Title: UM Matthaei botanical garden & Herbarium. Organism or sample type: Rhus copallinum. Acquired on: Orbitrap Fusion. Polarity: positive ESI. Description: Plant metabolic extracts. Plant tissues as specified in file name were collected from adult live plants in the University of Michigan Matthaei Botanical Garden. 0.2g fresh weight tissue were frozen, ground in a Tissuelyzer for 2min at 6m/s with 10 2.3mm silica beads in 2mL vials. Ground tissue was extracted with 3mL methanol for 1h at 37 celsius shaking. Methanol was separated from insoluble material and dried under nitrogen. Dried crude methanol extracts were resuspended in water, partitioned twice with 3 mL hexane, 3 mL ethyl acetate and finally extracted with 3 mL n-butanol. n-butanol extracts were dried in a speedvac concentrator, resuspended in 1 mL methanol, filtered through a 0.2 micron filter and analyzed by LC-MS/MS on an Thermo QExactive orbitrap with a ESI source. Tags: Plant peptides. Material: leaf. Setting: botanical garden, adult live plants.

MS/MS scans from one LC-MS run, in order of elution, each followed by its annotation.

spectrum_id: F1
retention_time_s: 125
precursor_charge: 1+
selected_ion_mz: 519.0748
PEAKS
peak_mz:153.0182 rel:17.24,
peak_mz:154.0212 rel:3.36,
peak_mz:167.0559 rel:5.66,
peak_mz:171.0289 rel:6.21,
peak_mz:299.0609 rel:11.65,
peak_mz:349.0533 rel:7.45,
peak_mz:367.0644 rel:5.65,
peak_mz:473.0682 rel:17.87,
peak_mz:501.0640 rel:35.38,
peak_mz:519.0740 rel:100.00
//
Likely formula C21H20O14 ([M+Na]+, ion C21H20NaO14+). Confidence 0.94.
Fragment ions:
153.0182 C7H5O4+
167.0559 C5H11O6+
171.0289 C7H7O5+
299.0609 C9H15O11+
349.0533 C14H14NaO9+
473.0682 C20H18NaO12+ (CH2O2 lost)
501.0640 C21H18NaO13+ (H2O lost)
519.0740 C21H20NaO14+ (precursor)
Chance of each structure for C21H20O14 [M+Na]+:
O=C(Oc1cc(C(=O)OC2CC(O)(C(=O)O)CC(O)C2O)cc(O)c1O)c1cc(O)c(O)c(O)c1: 8%
O=C(Oc1c(O)cc(C(=O)OC2CC(O)(C(=O)O)CC(O)C2O)cc1O)c1cc(O)c(O)c(O)c1: 8%
3,4-di-O-galloylquinic acid, O=C(OC1CC(O)(C(=O)O)CC(O)C1OC(=O)c1cc(O)c(O)c(O)c1)c1cc(O)c(O)c(O)c1: 5%
O=C(OC1CC(O)(C(=O)O)CC(OC(=O)c2cc(O)c(O)c(O)c2)C1O)c1cc(O)c(O)c(O)c1: 3%
not listed: 76%

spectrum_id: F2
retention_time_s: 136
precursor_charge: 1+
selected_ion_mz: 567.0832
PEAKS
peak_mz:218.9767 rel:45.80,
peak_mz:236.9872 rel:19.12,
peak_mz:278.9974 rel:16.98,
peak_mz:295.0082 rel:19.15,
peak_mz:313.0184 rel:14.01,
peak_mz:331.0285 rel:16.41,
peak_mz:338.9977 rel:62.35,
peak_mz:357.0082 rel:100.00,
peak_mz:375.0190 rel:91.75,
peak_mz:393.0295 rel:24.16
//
Ion C20H23O19+; neutral C20H22O19, RDBE 10; structure open.
Fragment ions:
236.9872 C6H5O10+
278.9974 C8H7O11+
295.0082 C12H7O9+
313.0184 C12H9O10+
331.0285 C12H11O11+
338.9977 C13H7O11+
357.0082 C13H9O12+
375.0190 C13H11O13+
393.0295 C13H13O14+

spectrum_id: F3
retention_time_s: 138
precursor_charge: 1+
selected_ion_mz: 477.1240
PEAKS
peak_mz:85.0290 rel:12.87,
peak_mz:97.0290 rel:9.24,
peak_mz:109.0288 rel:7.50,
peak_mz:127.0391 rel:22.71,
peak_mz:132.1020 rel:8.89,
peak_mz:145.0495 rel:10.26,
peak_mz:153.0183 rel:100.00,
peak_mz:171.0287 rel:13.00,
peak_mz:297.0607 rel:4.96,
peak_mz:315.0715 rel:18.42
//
Ion formula C19H25O14+; adduct and structure open. Confidence 0.97.
Fragment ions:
85.0290 C4H5O2+
97.0290 C5H5O2+
109.0288 C6H5O2+
127.0391 C6H7O3+
145.0495 C6H9O4+
153.0183 C7H5O4+
171.0287 C7H7O5+
297.0607 C13H13O8+
315.0715 C13H15O9+

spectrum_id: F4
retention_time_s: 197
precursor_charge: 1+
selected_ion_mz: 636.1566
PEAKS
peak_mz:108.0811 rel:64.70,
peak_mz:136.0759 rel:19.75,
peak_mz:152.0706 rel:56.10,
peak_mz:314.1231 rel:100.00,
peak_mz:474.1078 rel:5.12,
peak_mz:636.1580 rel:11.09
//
Precursor ion composition C28H30NO16+; no structure assigned.
Fragment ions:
152.0706 C8H10NO2+
314.1231 C14H20NO7+
636.1580 C28H30NO16+ (precursor)

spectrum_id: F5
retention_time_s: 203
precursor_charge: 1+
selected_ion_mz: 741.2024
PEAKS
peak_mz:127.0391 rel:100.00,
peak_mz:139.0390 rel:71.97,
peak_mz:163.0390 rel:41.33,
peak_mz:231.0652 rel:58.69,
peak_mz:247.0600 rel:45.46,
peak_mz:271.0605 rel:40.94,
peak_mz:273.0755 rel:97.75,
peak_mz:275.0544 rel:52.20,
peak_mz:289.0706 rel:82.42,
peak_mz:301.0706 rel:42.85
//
Likely formula C36H36O17 ([M+H]+, ion C36H37O17+). Likely class: Flavonoids. Confidence 0.97.
Fragment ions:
127.0391 C6H7O3+
139.0390 C7H7O3+
163.0390 C9H7O3+
231.0652 C13H11O4+
247.0600 C13H11O5+
271.0605 C15H11O5+
273.0755 C15H13O5+
275.0544 C14H11O6+
289.0706 C15H13O6+
301.0706 C16H13O6+

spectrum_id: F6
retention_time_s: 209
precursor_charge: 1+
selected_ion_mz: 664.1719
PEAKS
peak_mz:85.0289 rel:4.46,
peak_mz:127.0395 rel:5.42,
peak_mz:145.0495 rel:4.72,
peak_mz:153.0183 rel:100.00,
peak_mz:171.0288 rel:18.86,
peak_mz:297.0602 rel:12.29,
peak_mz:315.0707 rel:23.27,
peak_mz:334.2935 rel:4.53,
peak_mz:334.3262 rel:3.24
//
Likely formula C26H30O19 ([M+NH4]+, ion C26H34NO19+). Confidence 0.97.
Fragment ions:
85.0289 C4H5O2+
127.0395 C6H7O3+
145.0495 C6H9O4+
153.0183 C7H5O4+
171.0288 C7H7O5+
297.0602 C13H13O8+
315.0707 C13H15O9+
Chance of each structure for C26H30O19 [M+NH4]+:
O=C(OCC1OC(OC2(CO)OC(COC(=O)c3cc(O)c(O)c(O)c3)C(O)C2O)C(O)C(O)C1O)c1cc(O)c(O)c(O)c1: 21%
not listed: 79%

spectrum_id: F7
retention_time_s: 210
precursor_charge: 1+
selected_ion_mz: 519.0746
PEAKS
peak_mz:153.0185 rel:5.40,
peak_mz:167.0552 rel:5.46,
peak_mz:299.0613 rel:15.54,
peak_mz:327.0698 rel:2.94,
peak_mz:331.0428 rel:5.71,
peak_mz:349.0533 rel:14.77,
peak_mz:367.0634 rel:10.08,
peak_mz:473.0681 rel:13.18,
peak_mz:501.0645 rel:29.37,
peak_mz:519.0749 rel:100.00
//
Likely formula C21H20O14 ([M+Na]+, ion C21H20NaO14+). Confidence 0.94.
Fragment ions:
153.0185 C7H5O4+
167.0552 C5H11O6+
299.0613 C9H15O11+
331.0428 C14H12NaO8+
349.0533 C14H14NaO9+
367.0634 C14H16NaO10+
473.0681 C20H18NaO12+ (CH2O2 lost)
501.0645 C21H18NaO13+ (H2O lost)
519.0749 C21H20NaO14+ (precursor)
Chance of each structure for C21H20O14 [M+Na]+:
O=C(Oc1cc(C(=O)OC2CC(O)(C(=O)O)CC(O)C2O)cc(O)c1O)c1cc(O)c(O)c(O)c1: 9%
O=C(Oc1c(O)cc(C(=O)OC2CC(O)(C(=O)O)CC(O)C2O)cc1O)c1cc(O)c(O)c(O)c1: 9%
3,4-di-O-galloylquinic acid, O=C(OC1CC(O)(C(=O)O)CC(O)C1OC(=O)c1cc(O)c(O)c(O)c1)c1cc(O)c(O)c(O)c1: 5%
O=C(OC1CC(O)(C(=O)O)CC(OC(=O)c2cc(O)c(O)c(O)c2)C1O)c1cc(O)c(O)c(O)c1: 3%
not listed: 74%

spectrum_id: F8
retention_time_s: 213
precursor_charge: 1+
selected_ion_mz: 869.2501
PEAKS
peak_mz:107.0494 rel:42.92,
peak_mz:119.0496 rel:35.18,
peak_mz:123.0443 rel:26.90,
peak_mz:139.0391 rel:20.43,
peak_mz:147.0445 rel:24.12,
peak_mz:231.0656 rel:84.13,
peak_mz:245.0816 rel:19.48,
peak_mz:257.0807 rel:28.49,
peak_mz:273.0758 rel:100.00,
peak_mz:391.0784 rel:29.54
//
Likely formula C42H44O20 ([M+H]+, ion C42H45O20+). Confidence 0.95.
Fragment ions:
107.0494 C7H7O+
119.0496 C8H7O+
123.0443 C7H7O2+
139.0391 C7H7O3+
147.0445 C9H7O2+
231.0656 C13H11O4+
245.0816 C14H13O4+
257.0807 C15H13O4+
273.0758 C15H13O5+

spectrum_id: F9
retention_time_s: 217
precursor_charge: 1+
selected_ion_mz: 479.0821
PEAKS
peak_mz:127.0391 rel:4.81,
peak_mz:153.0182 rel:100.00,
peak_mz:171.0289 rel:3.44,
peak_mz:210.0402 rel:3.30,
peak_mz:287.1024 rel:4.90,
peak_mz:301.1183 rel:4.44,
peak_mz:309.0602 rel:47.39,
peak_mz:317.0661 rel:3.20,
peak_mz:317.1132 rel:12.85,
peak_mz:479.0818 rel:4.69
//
Ion formula C21H19O13+; adduct and structure open. Confidence 1.00.
Fragment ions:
127.0391 C6H7O3+
153.0182 C7H5O4+
309.0602 C14H13O8+
479.0818 C21H19O13+ (precursor)
Chance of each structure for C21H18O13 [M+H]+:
O=C(OC1CC2(O)CC(OC2=O)C1OC(=O)c1cc(O)c(O)c(O)c1)c1cc(O)c(O)c(O)c1: 10%
3,5-Di-O-galloylshikimic acid, O=C(O)C1=CC(OC(=O)c2cc(O)c(O)c(O)c2)C(O)C(OC(=O)c2cc(O)c(O)c(O)c2)C1: 10%
O=C(O)C1=CC(O)C(OC(=O)c2cc(O)c(O)c(O)c2)C(OC(=O)c2cc(O)c(O)c(O)c2)C1: 9%
not listed: 71%

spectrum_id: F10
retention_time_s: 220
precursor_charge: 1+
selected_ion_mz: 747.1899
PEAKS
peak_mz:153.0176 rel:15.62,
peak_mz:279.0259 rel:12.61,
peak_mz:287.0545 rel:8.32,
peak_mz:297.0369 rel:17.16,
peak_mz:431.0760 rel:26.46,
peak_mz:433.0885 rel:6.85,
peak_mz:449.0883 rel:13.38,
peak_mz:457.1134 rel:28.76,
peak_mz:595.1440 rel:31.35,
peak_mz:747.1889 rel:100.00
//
Likely formula C36H36O16 ([M+Na]+, ion C36H36NaO16+). Likely class: Flavonoids. Confidence 0.93.
Fragment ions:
153.0176 C7H5O4+
279.0259 C14H8NaO5+
287.0545 C15H11O6+
297.0369 C14H10NaO6+
433.0885 C22H18NaO8+
747.1889 C36H36NaO16+ (precursor)
Chance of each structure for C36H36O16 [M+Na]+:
CC1OC(OC2C(c3ccc(O)c(O)c3)Oc3cc(O)cc(O)c3C2c2c(O)cc(O)c3c2OC(c2ccc(O)c(O)c2)C(O)C3)C(O)C(O)C1O: 10%
not listed: 90%

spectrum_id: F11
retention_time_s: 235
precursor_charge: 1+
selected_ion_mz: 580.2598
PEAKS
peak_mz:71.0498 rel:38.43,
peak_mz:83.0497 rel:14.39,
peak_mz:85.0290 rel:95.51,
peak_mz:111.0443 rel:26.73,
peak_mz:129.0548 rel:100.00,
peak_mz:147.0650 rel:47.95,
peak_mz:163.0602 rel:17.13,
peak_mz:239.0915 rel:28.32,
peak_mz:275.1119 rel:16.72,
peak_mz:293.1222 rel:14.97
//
Likely formula C25H38O14 ([M+NH4]+, ion C25H42NO14+). Likely class: Organooxygen compounds. Confidence 1.00.
Fragment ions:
71.0498 C4H7O+
83.0497 C5H7O+
85.0290 C4H5O2+
111.0443 C6H7O2+
129.0548 C6H9O3+
147.0650 C6H11O4+
163.0602 C6H11O5+
239.0915 C12H15O5+
275.1119 C12H19O7+
293.1222 C12H21O8+

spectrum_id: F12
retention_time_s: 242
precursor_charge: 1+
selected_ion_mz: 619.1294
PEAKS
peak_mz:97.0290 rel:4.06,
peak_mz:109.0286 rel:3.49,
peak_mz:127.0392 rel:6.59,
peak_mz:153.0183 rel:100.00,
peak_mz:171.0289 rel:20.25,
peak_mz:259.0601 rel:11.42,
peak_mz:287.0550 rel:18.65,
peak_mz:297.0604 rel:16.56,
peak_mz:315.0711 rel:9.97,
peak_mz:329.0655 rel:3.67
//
Ion formula C28H27O16+; adduct and structure open. Confidence 0.99.
Fragment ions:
97.0290 C5H5O2+
127.0392 C6H7O3+
153.0183 C7H5O4+
171.0289 C7H7O5+
259.0601 C14H11O5+
287.0550 C15H11O6+
297.0604 C13H13O8+
315.0711 C13H15O9+

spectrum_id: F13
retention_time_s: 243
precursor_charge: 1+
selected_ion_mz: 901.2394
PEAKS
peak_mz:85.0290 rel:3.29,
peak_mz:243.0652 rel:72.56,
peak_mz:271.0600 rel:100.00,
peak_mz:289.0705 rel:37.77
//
Ion formula C42H45O22+; adduct and structure open. Confidence 0.96.
Fragment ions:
243.0652 C14H11O4+
271.0600 C15H11O5+
289.0705 C15H13O6+
Chance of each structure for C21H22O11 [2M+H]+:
Hovetrichoside C, O=C1c2c(OC3OC(CO)C(O)C(O)C3O)cc(O)cc2OC1(O)Cc1ccc(O)cc1: 30%
O=C1c2ccc(O)c(OC3OC(CO)C(O)C(O)C3O)c2OC1(O)Cc1ccc(O)cc1: 9%
Maesopsin 6-glucopyranoside, O=C1c2c(O)cc(OC3OC(CO)C(O)C(O)C3O)cc2OC1(O)Cc1ccc(O)cc1: 5%
not listed: 56%

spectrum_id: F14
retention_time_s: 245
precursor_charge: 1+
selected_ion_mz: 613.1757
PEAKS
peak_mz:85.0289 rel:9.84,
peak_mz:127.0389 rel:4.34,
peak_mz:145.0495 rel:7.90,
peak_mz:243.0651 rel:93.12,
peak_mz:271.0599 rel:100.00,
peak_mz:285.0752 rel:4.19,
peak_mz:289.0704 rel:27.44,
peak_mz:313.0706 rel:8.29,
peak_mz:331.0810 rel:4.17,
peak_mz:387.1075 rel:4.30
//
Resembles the [M+H]+ spectrum of a known compound (CC1OC(OCC2OC(Oc3cc(O)cc4c3C(=O)C(O)(Cc3ccc(O)cc3)O4)C(O)C(O)C2O)C(O)C(O)C1O, m/z 597.1814); the precursor differs by +O. (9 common, 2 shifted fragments) Formula C27H32O16, [M+H]+. The link is tentative.
Fragment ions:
85.0289 C4H5O2+
127.0389 C6H7O3+
145.0495 C6H9O4+
243.0651 C14H11O4+
271.0599 C15H11O5+
289.0704 C15H13O6+

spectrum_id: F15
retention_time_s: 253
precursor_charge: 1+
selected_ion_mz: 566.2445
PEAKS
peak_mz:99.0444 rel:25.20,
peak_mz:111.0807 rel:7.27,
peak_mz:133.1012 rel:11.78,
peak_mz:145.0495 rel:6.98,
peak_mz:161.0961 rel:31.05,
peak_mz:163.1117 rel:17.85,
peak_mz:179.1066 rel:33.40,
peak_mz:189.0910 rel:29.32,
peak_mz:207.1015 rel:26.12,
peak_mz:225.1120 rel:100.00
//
Likely formula C24H36O14 ([M+NH4]+, ion C24H40NO14+). Confidence 0.98.
Fragment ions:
99.0444 C5H7O2+
111.0807 C7H11O+
133.1012 C10H13+
145.0495 C6H9O4+
161.0961 C11H13O+
163.1117 C11H15O+
179.1066 C11H15O2+
189.0910 C12H13O2+
207.1015 C12H15O3+
225.1120 C12H17O4+

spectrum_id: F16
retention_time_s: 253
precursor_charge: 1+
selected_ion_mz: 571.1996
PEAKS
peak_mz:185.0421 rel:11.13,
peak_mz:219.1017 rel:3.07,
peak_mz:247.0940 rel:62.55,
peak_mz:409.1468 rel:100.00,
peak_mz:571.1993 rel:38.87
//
Likely formula C24H36O14 ([M+Na]+, ion C24H36NaO14+). Confidence 0.99.
Fragment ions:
185.0421 C6H10NaO5+
247.0940 C12H16NaO4+
409.1468 C18H26NaO9+
571.1993 C24H36NaO14+ (precursor)
Chance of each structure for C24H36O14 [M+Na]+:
CCCCCc1cc(OC2OC(CO)C(O)C(O)C2O)cc(OC2OC(CO)C(O)C(O)C2O)c1C(=O)O: 25%
not listed: 75%

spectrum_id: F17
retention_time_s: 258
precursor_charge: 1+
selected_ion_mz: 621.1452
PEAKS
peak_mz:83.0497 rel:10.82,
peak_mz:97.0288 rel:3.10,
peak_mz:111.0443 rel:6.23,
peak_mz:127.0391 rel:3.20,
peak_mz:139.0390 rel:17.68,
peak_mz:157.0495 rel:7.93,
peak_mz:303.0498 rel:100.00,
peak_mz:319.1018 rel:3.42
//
Ion formula C28H29O16+; adduct and structure open. Likely class: Flavonoids. Confidence 0.99.
Fragment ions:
83.0497 C5H7O+
111.0443 C6H7O2+
139.0390 C7H7O3+
157.0495 C7H9O4+
303.0498 C15H11O7+

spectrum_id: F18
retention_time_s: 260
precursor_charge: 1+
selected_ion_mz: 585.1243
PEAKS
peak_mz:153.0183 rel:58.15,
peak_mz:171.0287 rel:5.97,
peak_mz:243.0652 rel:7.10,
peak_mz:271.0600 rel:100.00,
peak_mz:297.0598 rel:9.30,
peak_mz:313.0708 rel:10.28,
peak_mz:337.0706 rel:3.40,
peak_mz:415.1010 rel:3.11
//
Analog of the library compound (O=C(OCC1OC(Oc2cc(O)c(C(=O)CCc3ccc(O)cc3)c(O)c2)C(O)C(O)C1O)c1cc(O)c(O)c(O)c1); mass difference -4.0313, -H4. (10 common, 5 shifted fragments) Ion C28H25O14+, neutral C28H24O14. The formula is firmer than the structure.
Fragment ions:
153.0183 C7H5O4+
171.0287 C7H7O5+
271.0600 C15H11O5+
297.0598 C13H13O8+
313.0708 C17H13O6+
337.0706 C19H13O6+
415.1010 C21H19O9+

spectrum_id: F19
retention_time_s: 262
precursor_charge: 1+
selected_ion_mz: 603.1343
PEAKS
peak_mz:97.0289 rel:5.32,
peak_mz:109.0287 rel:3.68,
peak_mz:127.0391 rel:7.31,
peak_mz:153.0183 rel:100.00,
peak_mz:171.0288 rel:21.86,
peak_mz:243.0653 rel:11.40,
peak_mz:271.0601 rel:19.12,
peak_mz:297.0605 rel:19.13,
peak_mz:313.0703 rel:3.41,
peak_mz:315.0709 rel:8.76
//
Ion formula C28H27O15+; adduct and structure open. Confidence 1.00.
Fragment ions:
97.0289 C5H5O2+
127.0391 C6H7O3+
153.0183 C7H5O4+
171.0288 C7H7O5+
243.0653 C14H11O4+
271.0601 C15H11O5+
297.0605 C13H13O8+
315.0709 C13H15O9+

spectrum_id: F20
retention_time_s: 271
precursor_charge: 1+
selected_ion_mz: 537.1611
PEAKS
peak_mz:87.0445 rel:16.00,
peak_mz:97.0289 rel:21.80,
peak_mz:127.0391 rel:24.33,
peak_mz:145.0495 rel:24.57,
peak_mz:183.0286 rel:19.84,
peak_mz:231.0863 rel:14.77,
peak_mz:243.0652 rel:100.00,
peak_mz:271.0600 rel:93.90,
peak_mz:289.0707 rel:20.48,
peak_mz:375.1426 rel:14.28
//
Likely formula C25H28O13 ([M+H]+, ion C25H29O13+). Confidence 1.00.
Fragment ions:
87.0445 C4H7O2+
97.0289 C5H5O2+
127.0391 C6H7O3+
145.0495 C6H9O4+
183.0286 C8H7O5+
231.0863 C10H15O6+
243.0652 C14H11O4+
271.0600 C15H11O5+
289.0707 C15H13O6+
375.1426 C20H23O7+

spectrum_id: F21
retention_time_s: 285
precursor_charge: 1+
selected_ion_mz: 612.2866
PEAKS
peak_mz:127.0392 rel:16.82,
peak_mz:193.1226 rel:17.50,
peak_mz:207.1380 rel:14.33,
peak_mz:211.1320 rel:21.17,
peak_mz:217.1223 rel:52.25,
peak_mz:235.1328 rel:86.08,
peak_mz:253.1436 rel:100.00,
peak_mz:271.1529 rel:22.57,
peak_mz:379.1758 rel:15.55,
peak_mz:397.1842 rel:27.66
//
Likely formula C26H42O15 ([M+NH4]+, ion C26H46NO15+). Confidence 0.96.
Fragment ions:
127.0392 C6H7O3+
193.1226 C12H17O2+
207.1380 C13H19O2+
211.1320 C12H19O3+
217.1223 C14H17O2+
235.1328 C14H19O3+
253.1436 C14H21O4+
271.1529 C14H23O5+

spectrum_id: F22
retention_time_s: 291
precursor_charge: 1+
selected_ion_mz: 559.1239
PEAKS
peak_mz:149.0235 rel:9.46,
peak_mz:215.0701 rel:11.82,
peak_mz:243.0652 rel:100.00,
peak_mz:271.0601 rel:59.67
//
Ion formula C30H23O11+; adduct and structure open. Confidence 0.97.
Fragment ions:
149.0235 C8H5O3+
215.0701 C13H11O3+
243.0652 C14H11O4+
271.0601 C15H11O5+

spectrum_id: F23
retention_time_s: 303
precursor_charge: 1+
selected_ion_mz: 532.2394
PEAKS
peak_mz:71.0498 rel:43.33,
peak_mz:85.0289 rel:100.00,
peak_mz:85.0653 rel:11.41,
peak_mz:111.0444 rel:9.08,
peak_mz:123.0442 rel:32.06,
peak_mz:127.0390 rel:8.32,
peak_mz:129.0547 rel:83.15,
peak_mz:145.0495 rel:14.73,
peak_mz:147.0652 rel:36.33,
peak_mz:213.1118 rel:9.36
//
Level 3: related to the [M+NH4]+ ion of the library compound, COC(=O)c1ccccc1OC1OC(CO)C(O)C(O)C1OC1OC(C)C(O)C(O)C1O, with +C4H6 (+54.0470 Da). (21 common, 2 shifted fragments) Ion C24H38NO12+, neutral C24H34O12. The link is tentative.
Fragment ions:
71.0498 C4H7O+
85.0289 C4H5O2+
111.0444 C6H7O2+
127.0390 C6H7O3+
129.0547 C6H9O3+
145.0495 C6H9O4+
147.0652 C6H11O4+

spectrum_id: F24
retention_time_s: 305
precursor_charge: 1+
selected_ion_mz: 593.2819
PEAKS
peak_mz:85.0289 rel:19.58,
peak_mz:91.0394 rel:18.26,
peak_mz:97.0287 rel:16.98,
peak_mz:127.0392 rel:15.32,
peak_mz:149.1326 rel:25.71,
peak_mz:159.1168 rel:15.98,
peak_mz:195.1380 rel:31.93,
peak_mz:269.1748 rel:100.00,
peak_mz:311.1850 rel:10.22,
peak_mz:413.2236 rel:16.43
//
Ion formula C27H45O14+; adduct and structure open. Confidence 0.99.
Fragment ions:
85.0289 C4H5O2+
91.0394 C3H7O3+
97.0287 C5H5O2+
127.0392 C6H7O3+
149.1326 C11H17+
159.1168 C12H15+
195.1380 C12H19O2+
269.1748 C15H25O4+
311.1850 C17H27O5+

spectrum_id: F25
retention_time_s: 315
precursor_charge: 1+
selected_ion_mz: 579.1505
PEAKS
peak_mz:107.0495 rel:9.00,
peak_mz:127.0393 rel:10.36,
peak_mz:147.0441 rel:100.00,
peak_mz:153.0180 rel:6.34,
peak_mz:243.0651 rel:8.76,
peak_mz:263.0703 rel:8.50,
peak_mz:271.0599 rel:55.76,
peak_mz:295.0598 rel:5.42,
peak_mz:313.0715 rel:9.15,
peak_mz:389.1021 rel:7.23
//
Ion formula C30H27O12+; adduct and structure open. Confidence 1.00.
Fragment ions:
107.0495 C7H7O+
127.0393 C6H7O3+
147.0441 C9H7O2+
153.0180 C7H5O4+
243.0651 C14H11O4+
263.0703 C17H11O3+
271.0599 C15H11O5+
295.0598 C17H11O5+
313.0715 C17H13O6+
389.1021 C23H17O6+

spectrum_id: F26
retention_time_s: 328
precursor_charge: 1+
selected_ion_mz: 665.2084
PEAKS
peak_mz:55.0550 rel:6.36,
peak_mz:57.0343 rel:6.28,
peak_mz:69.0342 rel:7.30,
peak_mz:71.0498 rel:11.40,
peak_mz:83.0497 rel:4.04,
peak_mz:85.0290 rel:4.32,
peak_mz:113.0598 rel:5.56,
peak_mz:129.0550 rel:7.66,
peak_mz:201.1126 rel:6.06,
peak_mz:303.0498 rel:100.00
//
Ion formula C31H37O16+; adduct and structure open. Confidence 1.00.
Fragment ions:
55.0550 C4H7+
57.0343 C3H5O+
69.0342 C4H5O+
71.0498 C4H7O+
83.0497 C5H7O+
85.0290 C4H5O2+
113.0598 C6H9O2+
129.0550 C6H9O3+
201.1126 C10H17O4+
303.0498 C15H11O7+

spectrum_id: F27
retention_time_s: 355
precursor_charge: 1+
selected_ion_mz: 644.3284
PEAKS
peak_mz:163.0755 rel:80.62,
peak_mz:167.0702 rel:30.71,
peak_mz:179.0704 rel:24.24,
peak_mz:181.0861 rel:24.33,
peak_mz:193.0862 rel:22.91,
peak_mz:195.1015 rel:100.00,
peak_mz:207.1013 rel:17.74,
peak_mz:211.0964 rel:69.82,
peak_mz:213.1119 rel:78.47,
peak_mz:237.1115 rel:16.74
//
Likely formula C31H46O13 ([M+NH4]+, ion C31H50NO13+). Confidence 0.96.
Fragment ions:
163.0755 C10H11O2+
167.0702 C9H11O3+
179.0704 C10H11O3+
181.0861 C10H13O3+
193.0862 C11H13O3+
195.1015 C11H15O3+
207.1013 C12H15O3+
211.0964 C11H15O4+
213.1119 C11H17O4+
237.1115 C13H17O4+

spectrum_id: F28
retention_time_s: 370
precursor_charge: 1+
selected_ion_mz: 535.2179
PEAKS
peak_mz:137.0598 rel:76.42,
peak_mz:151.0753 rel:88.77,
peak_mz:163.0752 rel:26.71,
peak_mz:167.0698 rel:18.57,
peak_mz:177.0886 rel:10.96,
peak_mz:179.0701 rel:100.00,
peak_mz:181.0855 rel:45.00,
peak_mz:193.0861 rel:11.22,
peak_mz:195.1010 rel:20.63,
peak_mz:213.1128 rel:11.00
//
Ion formula C27H35O11+; adduct and structure open. Confidence 0.99.
Fragment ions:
137.0598 C8H9O2+
151.0753 C9H11O2+
163.0752 C10H11O2+
167.0698 C9H11O3+
179.0701 C10H11O3+
181.0855 C10H13O3+
193.0861 C11H13O3+
195.1010 C11H15O3+
213.1128 C11H17O4+

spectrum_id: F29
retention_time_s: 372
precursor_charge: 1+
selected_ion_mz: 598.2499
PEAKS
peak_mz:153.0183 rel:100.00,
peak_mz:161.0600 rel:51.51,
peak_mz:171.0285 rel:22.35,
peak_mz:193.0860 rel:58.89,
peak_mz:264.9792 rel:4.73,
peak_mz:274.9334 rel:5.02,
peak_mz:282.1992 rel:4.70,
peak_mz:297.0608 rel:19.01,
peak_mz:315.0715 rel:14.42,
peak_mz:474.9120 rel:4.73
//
Likely formula C28H36O13 ([M+NH4]+, ion C28H40NO13+). Confidence 0.98.
Fragment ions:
153.0183 C7H5O4+
161.0600 C10H9O2+
171.0285 C7H7O5+
193.0860 C11H13O3+
297.0608 C13H13O8+
315.0715 C13H15O9+
Chance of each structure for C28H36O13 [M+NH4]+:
CCCCOCC=Cc1cc(OC)c(OC2OC(COC(=O)c3cc(O)c(O)c(O)c3)C(O)C(O)C2O)c(OC)c1 (in silico): 10%
not listed: 90%

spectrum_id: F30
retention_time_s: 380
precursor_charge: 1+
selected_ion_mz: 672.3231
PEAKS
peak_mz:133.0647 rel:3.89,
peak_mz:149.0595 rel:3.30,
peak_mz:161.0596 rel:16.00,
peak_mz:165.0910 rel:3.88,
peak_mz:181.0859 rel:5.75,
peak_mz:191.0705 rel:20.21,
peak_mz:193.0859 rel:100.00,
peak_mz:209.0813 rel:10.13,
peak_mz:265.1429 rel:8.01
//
Likely formula C32H46O14 ([M+NH4]+, ion C32H50NO14+). Confidence 0.96.
Fragment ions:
161.0596 C10H9O2+
181.0859 C10H13O3+
191.0705 C11H11O3+
193.0859 C11H13O3+
209.0813 C11H13O4+
265.1429 C15H21O4+
